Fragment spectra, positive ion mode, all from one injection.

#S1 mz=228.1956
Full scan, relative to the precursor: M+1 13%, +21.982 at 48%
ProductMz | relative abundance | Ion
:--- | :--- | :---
95.0854 | 1.00 | C7H11+ loss of C6H15NO2
109.1010 | 0.62 | C8H13+ loss of C5H13NO2
175.1478 | 0.61 | C13H19+ loss of 2 H2O + NH3
83.0854 | 0.45 | C6H11+ loss of C7H15NO2
81.0698 | 0.37 | C6H9+ loss of C7H17NO2
97.1010 | 0.27 | C7H13+ loss of C6H13NO2
193.1587 | 0.24 | C13H21O+ loss of H2O + NH3
67.0542 | 0.21 | C5H7+ loss of C8H19NO2
69.0698 | 0.20 | C5H9+ loss of C8H17NO2
133.1010 | 0.16 | C10H13+ loss of C3H13NO2
119.0854 | 0.16 | C9H11+ loss of C4H15NO2
55.0544 | 0.15 | C4H7+ loss of C9H19NO2
228.1962 | 0.11 | C13H26NO2+ precursor
123.1166 | 0.11 | C9H15+ loss of C4H11NO2
147.1163 | 0.10 | C11H15+ loss of C2H11NO2
93.0698 | 0.10 | C7H9+ loss of C6H17NO2
111.0804 | 0.10 | C7H11O+ loss of C6H15NO
151.1477 | 0.09 | C11H19+ loss of C2H7NO2
97.0646 | 0.09 | C6H9O+ loss of C7H17NO
211.1684 | 0.08 | C13H23O2+ loss of NH3
137.0956 | 0.07 | 
210.1848 | 0.06 | C13H24NO+ loss of H2O
121.1012 | 0.06 | C9H13+ loss of C4H13NO2
149.1323 | 0.06 | C11H17+ loss of C2H9NO2
107.0852 | 0.06 | C8H11+ loss of C5H15NO2
85.0647 | 0.05 | C5H9O+ loss of C8H17NO
151.1114 | 0.05 | C10H15O+ loss of C3H11NO
79.0541 | 0.05 | C6H7+ loss of C7H19NO2
Annotation?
Ion formula C13H26NO2+; adduct and structure open. RT = 540 s

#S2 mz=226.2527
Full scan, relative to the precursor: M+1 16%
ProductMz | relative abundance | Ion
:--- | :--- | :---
226.2523 | 1.00 | C15H32N+ precursor
83.0852 | 0.14 | C6H11+ loss of C9H21N
69.0699 | 0.14 | C5H9+ loss of C10H23N
91.0541 | 0.14 | 
97.1010 | 0.09 | C7H13+ loss of C8H19N
57.0700 | 0.07 | C4H9+ loss of C11H23N
55.0544 | 0.07 | C4H7+ loss of C11H25N
71.0853 | 0.06 | C5H11+ loss of C10H21N
134.0439 | 0.02 | 
60.0843 | 0.02 | 
61.0760 | 0.02 | 
50.9536 | 0.02 | 
Annotation?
Ion formula C15H32N+; adduct and structure open. RT = 521 s

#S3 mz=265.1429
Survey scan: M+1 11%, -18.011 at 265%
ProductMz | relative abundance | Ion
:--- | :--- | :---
149.0231 | 1.00 | C8H5O3+ loss of C7H16O
57.0700 | 0.18 | C4H9+
83.0853 | 0.03 | 
95.0852 | 0.03 | 
81.0696 | 0.03 | 
247.2426 | 0.03 | 
69.0698 | 0.03 | 
Annotation?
Ion C15H21O4+, likely [M+H]+ of C15H20O4; structure open. RT = 532 s

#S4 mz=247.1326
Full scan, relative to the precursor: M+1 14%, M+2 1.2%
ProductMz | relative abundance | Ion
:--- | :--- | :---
57.0700 | 1.00 | C4H9+ loss of C11H10O3
149.0231 | 0.32 | C8H5O3+ loss of C7H14
Best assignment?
Ion formula C15H19O3+; adduct and structure open. RT = 529 s

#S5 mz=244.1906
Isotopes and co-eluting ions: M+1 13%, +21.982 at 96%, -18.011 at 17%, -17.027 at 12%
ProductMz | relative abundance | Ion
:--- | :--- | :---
163.1478 | 1.00 | C12H19+ loss of CH7NO3
83.0854 | 0.92 | C6H11+ loss of C7H15NO3
97.1010 | 0.88 | C7H13+ loss of C6H13NO3
181.1583 | 0.86 | C12H21O+ loss of CH5NO2
81.0697 | 0.54 | C6H9+ loss of C7H17NO3
95.0855 | 0.39 | C7H11+ loss of C6H15NO3
69.0698 | 0.39 | C5H9+ loss of C8H17NO3
107.0854 | 0.39 | C8H11+ loss of C5H15NO3
121.1008 | 0.36 | C9H13+ loss of C4H13NO3
55.0544 | 0.26 | C4H7+ loss of C9H19NO3
125.0957 | 0.17 | C8H13O+ loss of C5H13NO2
111.0802 | 0.17 | C7H11O+ loss of C6H15NO2
111.1165 | 0.17 | C8H15+ loss of C5H11NO3
97.0647 | 0.16 | C6H9O+ loss of C7H17NO2
71.0854 | 0.13 | C5H11+ loss of C8H15NO3
57.0700 | 0.11 | C4H9+ loss of C9H17NO3
93.0697 | 0.10 | C7H9+ loss of C6H17NO3
109.1008 | 0.09 | C8H13+ loss of C5H13NO3
67.0542 | 0.08 | C5H7+ loss of C8H19NO3
135.1164 | 0.08 | C10H15+ loss of C3H11NO3
85.0649 | 0.07 | C5H9O+ loss of C8H17NO2
198.1848 | 0.06 | C12H24NO+ loss of CH2O2
123.1164 | 0.06 | C9H15+ loss of C4H11NO3
99.0800 | 0.06 | C6H11O+ loss of C7H15NO2
84.0530 | 0.05 | 
114.0913 | 0.05 | C6H12NO+ loss of C7H14O2
100.0751 | 0.05 | C5H10NO+ loss of C8H16O2
150.8368 | 0.04 | 
What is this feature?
Ion formula C13H26NO3+; adduct and structure open. RT = 541 s

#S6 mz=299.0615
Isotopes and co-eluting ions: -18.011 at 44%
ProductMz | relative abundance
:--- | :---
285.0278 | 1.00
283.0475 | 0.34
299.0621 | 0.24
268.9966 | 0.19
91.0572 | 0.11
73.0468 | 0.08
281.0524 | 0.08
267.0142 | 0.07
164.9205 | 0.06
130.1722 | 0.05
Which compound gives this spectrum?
No confident match or formula. RT = 519 s

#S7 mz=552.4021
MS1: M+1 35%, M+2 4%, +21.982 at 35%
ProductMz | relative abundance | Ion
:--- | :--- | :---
184.0731 | 1.00 | C5H15NO4P+
104.1068 | 0.56 | C5H14NO+
86.0962 | 0.12 | C5H12N+
552.3981 | 0.12 | C28H59NO7P+ precursor
534.3853 | 0.07 | 
124.9993 | 0.05 | C2H6O4P+
60.0809 | 0.05 | C3H10N+
246.7184 | 0.03 | 
121.1110 | 0.03 | 
167.9217 | 0.03 | 
207.1555 | 0.03 | 
250.7928 | 0.03 | 
54.9635 | 0.03 | 
What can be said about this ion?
lysophosphatidylcholine; LPC 20:0; C28H58NO7P; [M+H]+. RT = 539 s

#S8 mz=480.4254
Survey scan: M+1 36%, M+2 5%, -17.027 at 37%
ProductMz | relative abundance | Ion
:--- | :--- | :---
89.0596 | 1.00 | 
133.0856 | 0.42 | 
57.0700 | 0.24 | C4H9+
71.0855 | 0.21 | C5H11+
85.1011 | 0.20 | C6H13+
239.1479 | 0.11 | C10H23O6+
135.8868 | 0.08 | 
157.0187 | 0.08 | 
365.8596 | 0.08 | 
83.0851 | 0.08 | C6H11+
198.8945 | 0.08 | 
121.8390 | 0.07 | 
147.0659 | 0.07 | 
69.0335 | 0.07 | C4H5O+
Annotation?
Ion C26H58NO6+, likely [M+NH4]+ of C26H54O6; structure open. RT = 539 s.
Chance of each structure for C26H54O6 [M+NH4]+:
- 48% 2-[2-[2-[2-(2-hexadecoxyethoxy)ethoxy]ethoxy]ethoxy]ethanol, CCCCCCCCCCCCCCCCOCCOCCOCCOCCOCCO
- 52% none of these

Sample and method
Organism or sample type: Homo sapiens
Instrument: Thermo Q Exactive Orbitrap
This injection: material: lung cancer cells; strain: A549; genotype: wild type; treatment: 13C3 serine tracer; method: reversed phase C18, positive mode; time: 24 hours
Data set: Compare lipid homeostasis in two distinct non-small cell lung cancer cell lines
